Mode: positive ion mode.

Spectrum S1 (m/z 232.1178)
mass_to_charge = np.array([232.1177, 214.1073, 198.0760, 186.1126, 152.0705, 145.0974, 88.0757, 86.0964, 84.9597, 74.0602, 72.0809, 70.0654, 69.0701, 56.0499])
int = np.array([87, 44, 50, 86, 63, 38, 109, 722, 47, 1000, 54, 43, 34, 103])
label = ["C10H18NO5+ precursor", "C10H16NO4+ (H2O lost)", "C9H12NO4+ (CH6O lost)", "C9H16NO3+ (CH2O2 lost)", "C8H10NO2+ (C2H8O3 lost)", "", "C4H10NO+", "C5H12N+", "", "C3H8NO+", "C4H10N+", "C4H8N+", "", "C3H6N+"]
-> The ion is C10H18NO5+. Retention time: 0.3 min.

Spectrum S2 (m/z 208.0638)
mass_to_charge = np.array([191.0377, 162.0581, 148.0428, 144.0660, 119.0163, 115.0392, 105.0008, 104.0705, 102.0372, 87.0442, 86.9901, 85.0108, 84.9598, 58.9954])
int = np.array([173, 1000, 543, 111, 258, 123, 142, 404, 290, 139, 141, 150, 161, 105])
label = ["C7H11O4S+ (NH3 lost)", "C6H12NO2S+ (CH2O2 lost)", "C5H10NO2S+ (C2H4O2 lost)", "C6H10NO3+ (CH4OS lost)", "C4H7O2S+ (C3H7NO2 lost)", "C5H7O3+ (C2H7NOS lost)", "C3H5O2S+", "C4H10NO2+", "C4H8NS+", "C4H7O2+", "C3H3OS+", "C4H5S+", "", "C2H3S+"]
-> The ion is C7H14NO4S+. Class: Carboxylic acids and derivatives. Retention time: 0.3 min.

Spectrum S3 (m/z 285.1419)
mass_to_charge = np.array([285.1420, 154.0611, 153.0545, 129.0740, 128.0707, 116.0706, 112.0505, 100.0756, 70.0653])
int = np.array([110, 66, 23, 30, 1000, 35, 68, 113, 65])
label = ["C11H22N2NaO5+ precursor", "", "", "", "C6H10NO2+", "", "", "C5H10NO+", "C4H8N+"]
-> The ion is C11H22N2NaO5+. Another ion of the same compound would help confirm this. Retention time: 0.5 min.

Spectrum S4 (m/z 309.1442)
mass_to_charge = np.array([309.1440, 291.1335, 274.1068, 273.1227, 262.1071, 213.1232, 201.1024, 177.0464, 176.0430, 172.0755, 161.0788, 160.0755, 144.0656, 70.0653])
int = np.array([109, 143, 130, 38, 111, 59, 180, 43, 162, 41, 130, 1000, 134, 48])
label = ["C15H21N2O5+ precursor", "C15H19N2O4+ (H2O lost)", "C15H16NO4+ (H2O + NH3 lost)", "", "C14H16NO4+ (CH5NO lost)", "C10H17N2O3+ (C5H4O2 lost)", "C12H13N2O+", "", "", "C11H10NO+", "", "C10H10NO+", "C6H10NO3+", "C4H8N+"]
-> Likely formula C15H20N2O5 ([M+H]+, ion C15H21N2O5+). Retention time: 0.5 min.

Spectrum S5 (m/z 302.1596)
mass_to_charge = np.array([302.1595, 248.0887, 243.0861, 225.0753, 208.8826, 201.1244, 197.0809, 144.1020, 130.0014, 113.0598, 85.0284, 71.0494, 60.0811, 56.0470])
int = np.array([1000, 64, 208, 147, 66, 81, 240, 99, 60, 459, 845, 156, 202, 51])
label = ["C14H24NO6+ precursor", "", "C11H15O6+ (C3H9N lost)", "C11H13O5+ (C3H11NO lost)", "", "", "C10H13O4+", "C7H14NO2+", "", "C6H9O2+", "C4H5O2+", "C4H7O+", "C3H10N+", ""]
-> Fragments are those of a acylcarnitine. Mass fits CAR 7:2;O2, C14H23NO6, as [M+H]+. Retention time: 0.7 min.

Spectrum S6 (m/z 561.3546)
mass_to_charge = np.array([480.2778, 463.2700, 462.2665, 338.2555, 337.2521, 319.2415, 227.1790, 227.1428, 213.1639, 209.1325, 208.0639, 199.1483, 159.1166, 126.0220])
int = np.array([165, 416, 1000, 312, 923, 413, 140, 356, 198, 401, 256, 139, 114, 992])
label = ["C26H42NO5S+ (C2H11NO2 lost)", "", "C26H40NO4S+ (C2H13NO3 lost)", "", "C16H37N2O3S+", "C16H35N2O2S+", "C17H23+", "C16H19O+", "C16H21+", "", "C7H14NO4S+", "C15H19+", "C12H15+", "C2H8NO3S+"]
-> Level 3: related to the [M+NH4]+ ion of Taurocholic acid, CC(CCC(=O)NCCS(=O)(=O)O)C1CCC2C3C(O)CC4CC(O)CCC4(C)C3CC(O)C12C, with +C2H4 (+28.0313 Da). Ion C28H53N2O7S+, neutral C28H49NO7S. The scaffold is a hypothesis. Retention time: 3.7 min.

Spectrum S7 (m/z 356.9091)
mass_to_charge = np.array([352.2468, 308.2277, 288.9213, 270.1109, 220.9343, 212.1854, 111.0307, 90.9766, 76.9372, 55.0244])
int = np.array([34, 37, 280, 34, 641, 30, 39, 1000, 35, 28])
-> No annotation. Retention time: 4.0 min.

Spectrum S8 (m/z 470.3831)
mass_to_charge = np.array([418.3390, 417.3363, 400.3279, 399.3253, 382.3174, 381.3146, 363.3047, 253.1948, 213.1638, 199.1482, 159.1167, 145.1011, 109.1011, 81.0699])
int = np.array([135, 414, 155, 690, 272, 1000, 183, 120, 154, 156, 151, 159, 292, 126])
label = ["", "C27H45O3+ (2 H2O + NH3 lost)", "", "C27H43O2+ (H9NO3 lost)", "", "C27H41O+ (H11NO4 lost)", "", "C19H25+", "C16H21+", "C15H19+", "C12H15+", "C11H13+", "C8H13+", "C6H9+"]
-> Likely formula C27H48O5 ([M+NH4]+, ion C27H52NO5+). Class: Steroids and steroid derivatives. Retention time: 4.1 min.
Ranked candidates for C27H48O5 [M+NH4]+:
  5beta-Bufol, CC(CCCC(C)(O)CO)C1CCC2C3C(O)CC4CC(O)CCC4(C)C3CC(O)C12C: 0.14
  5b-Cholestane-3a,7a,12a,24,25-pentol, CC(CCC(O)C(C)(C)O)C1CCC2C3C(O)CC4CC(O)CCC4(C)C3CC(O)C12C: 0.08
  5b-Cholestane-3a,7a,12a,23R,25-pentol, CC(CC(O)CC(C)(C)O)C1CCC2C3C(O)CC4CC(O)CCC4(C)C3CC(O)C12C: 0.05
  5beta-cholestane-3alpha,7alpha,12alpha,24,26-pentol, CC(CO)C(O)CCC(C)C1CCC2C3C(O)CC4CC(O)CCC4(C)C3CC(O)C12C: 0.04
  none of these: 0.69

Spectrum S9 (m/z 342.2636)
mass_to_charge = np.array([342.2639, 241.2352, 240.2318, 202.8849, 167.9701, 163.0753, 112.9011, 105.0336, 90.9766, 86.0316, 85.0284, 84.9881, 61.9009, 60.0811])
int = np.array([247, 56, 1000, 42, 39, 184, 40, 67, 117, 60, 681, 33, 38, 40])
label = ["C19H36NO4+ precursor", "", "C15H30NO+", "", "", "C10H11O2+", "", "C7H5O+", "", "", "C4H5O2+", "", "", "C3H10N+"]
-> The ion is C19H36NO4+. Retention time: 4.2 min.

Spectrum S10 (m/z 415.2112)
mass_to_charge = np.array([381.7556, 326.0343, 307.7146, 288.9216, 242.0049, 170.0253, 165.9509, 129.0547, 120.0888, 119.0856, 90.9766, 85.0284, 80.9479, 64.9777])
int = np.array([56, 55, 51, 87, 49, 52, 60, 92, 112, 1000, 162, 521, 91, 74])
label = ["", "", "", "", "", "", "", "C6H9O3+", "", "C9H11+", "", "C4H5O2+", "", ""]
-> The ion is C24H31O6+. Retention time: 4.6 min.
Ranked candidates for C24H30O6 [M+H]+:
  Austinoneol, C=C1C2(C)CC3=C(C)C4(C=CC(=O)OC4(C)C)CCC3(C)C1(C(=O)OC)C(=O)C2O: 0.10
  none of these: 0.90

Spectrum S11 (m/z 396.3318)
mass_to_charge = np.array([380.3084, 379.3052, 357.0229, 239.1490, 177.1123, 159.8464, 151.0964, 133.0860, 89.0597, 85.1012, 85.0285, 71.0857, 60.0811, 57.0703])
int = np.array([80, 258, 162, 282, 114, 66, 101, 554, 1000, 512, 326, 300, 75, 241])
label = ["", "C20H43O6+ (NH3 lost)", "", "C10H23O6+", "C8H17O4+", "", "C6H15O4+", "C6H13O3+", "C4H9O2+", "C6H13+", "C4H5O2+", "C5H11+", "", "C4H9+"]
-> Likely formula C20H42O6 ([M+NH4]+, ion C20H46NO6+). Retention time: 5.1 min.
Ranked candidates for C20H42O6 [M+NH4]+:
  2-[2-[2-[2-(2-decoxyethoxy)ethoxy]ethoxy]ethoxy]ethanol, CCCCCCCCCCOCCOCCOCCOCCOCCO: 0.52
  CCCCC(C)CCCCOCCOCCOCCOCCOCCO: 0.06
  CCCCCCC(C)CCOCCOCCOCCOCCOCCO: 0.05
  CC(C)CCCCCCCOCCOCCOCCOCCOCCO: 0.04
  CCCCCC(C)CCCOCCOCCOCCOCCOCCO: 0.04
  none of these: 0.29

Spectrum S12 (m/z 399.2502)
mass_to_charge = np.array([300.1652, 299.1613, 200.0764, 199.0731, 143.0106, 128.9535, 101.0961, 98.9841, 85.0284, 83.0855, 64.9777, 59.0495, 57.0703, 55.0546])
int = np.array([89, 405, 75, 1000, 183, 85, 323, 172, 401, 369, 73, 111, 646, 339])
label = ["", "C12H28O6P+", "", "C6H16O5P+", "C2H8O5P+", "", "C6H13O+", "H4O4P+", "C4H5O2+", "C6H11+", "", "C3H7O+", "C4H9+", "C4H7+"]
-> The ion is C18H40O7P+. Retention time: 5.6 min.

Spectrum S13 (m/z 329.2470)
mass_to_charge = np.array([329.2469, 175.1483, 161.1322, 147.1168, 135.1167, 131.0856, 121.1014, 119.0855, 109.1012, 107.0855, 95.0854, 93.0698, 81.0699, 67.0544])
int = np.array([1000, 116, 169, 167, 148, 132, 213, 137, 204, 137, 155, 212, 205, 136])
label = ["C22H33O2+ precursor", "C13H19+", "C12H17+", "C11H15+", "C10H15+", "C10H11+", "C9H13+", "C9H11+", "C8H13+", "C8H11+", "C7H11+", "C7H9+", "C6H9+", "C5H7+"]
-> The ion is C22H33O2+. Class: Fatty Acyls. Retention time: 6.5 min.

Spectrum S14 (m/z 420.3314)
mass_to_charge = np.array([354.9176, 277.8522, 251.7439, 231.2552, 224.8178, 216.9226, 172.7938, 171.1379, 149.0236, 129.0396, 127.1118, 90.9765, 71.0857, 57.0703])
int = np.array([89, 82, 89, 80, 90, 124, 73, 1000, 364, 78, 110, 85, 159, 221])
label = ["", "", "", "", "", "", "", "C10H19O2+", "", "", "C8H15O+", "", "C5H11+", "C4H9+"]
-> Likely formula C22H42O6 ([M+NH4]+, ion C22H46NO6+). Retention time: 6.7 min.
Ranked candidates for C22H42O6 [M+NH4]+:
  2-[2-(2-octanoyloxyethoxy)ethoxy]ethyl octanoate, CCCCCCCC(=O)OCCOCCOCCOC(=O)CCCCCCC: 0.18
  Triethylene glycol bis(2-ethylhexanoate), CCCCC(CC)C(=O)OCCOCCOCCOC(=O)C(CC)CCCC: 0.04
  none of these: 0.78

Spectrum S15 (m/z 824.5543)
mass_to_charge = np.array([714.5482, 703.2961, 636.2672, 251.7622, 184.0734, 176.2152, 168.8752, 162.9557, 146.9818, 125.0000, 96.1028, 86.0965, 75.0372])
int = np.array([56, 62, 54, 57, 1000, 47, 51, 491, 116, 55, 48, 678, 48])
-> No confident match or formula. Retention time: 6.7 min.

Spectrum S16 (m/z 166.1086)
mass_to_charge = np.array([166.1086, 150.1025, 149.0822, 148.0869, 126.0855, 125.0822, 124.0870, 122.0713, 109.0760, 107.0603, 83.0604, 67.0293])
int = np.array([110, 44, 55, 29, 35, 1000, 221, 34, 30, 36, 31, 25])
label = ["C7H12N5+ precursor", "", "C7H9N4+ (NH3 lost)", "", "", "C5H9N4+ (C2H3N lost)", "C6H10N3+ (CH2N2 lost)", "", "", "", "", ""]
-> The ion is C7H12N5+. Retention time: 8.0 min.

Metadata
Organism or sample type: Mus sp.
Instrument: Q Exactive
Material: small intestine lumen contents
Title: Mice GI lumen contents
Tags: Metabolomics, Mice, Mice GI contents
